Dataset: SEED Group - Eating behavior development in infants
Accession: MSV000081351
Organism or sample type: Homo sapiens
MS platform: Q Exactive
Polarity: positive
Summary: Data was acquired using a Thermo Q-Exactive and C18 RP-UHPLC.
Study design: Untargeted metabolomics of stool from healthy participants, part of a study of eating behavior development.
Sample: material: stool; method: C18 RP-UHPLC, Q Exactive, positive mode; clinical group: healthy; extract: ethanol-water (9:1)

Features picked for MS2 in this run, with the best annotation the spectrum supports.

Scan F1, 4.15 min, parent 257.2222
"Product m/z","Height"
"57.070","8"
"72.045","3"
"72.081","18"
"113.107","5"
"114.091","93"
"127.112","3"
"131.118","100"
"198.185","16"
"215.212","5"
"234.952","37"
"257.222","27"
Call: C14H29N2O2+; most likely C14H28N2O2 as [M+H]+. No structure assigned.
Candidates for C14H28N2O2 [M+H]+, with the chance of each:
  17% CCCCCCCC(=O)NCCCCNC(C)=O (in silico)
  83% not listed
Peak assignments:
  257.222 C14H29N2O2+ (precursor)
  215.212 C12H27N2O+ (C2H2O lost)
  198.185 C12H24NO+ (C2H5NO lost)
  131.118 C6H15N2O+
  114.091 C6H12NO+
  113.107 C6H13N2+
  72.081 C4H10N+
  57.070 C4H9+

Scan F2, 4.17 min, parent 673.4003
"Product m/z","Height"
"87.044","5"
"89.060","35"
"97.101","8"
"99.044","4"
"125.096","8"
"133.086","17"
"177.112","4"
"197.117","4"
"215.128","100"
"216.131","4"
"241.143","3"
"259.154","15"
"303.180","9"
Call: Composition C31H61O15+; not identified further.
Peak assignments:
  303.180 C15H27O6+
  259.154 C13H23O5+
  215.128 C11H19O4+
  125.096 C8H13O+
  99.044 C5H7O2+
  97.101 C7H13+
  89.060 C4H9O2+
  87.044 C4H7O2+

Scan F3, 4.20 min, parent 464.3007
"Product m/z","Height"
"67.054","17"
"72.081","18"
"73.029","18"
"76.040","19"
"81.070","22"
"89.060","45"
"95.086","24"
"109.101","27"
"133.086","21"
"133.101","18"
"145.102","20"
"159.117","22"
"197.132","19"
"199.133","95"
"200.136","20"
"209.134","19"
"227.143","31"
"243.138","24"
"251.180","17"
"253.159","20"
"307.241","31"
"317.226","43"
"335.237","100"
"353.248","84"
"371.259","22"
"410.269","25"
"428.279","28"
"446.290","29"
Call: Composition C26H42NO6+; not identified further. Likely class: Steroids and steroid derivatives.
Peak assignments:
  446.290 C26H40NO5+ (H2O lost)
  428.279 C26H38NO4+ (2 H2O lost)
  410.269 C26H36NO3+ (3 H2O lost)
  371.259 C24H35O3+ (C2H7NO3 lost)
  353.248 C24H33O2+
  335.237 C24H31O+
  317.226 C24H29+
  253.159 C18H21O+
  251.180 C19H23+
  243.138 C16H19O2+
  227.143 C16H19O+
  199.133 C11H19O3+
  197.132 C15H17+
  159.117 C12H15+
  145.102 C11H13+
  109.101 C8H13+
  95.086 C7H11+
  81.070 C6H9+
  76.040 C2H6NO2+
  73.029 C3H5O2+
  72.081 C4H10N+
  67.054 C5H7+
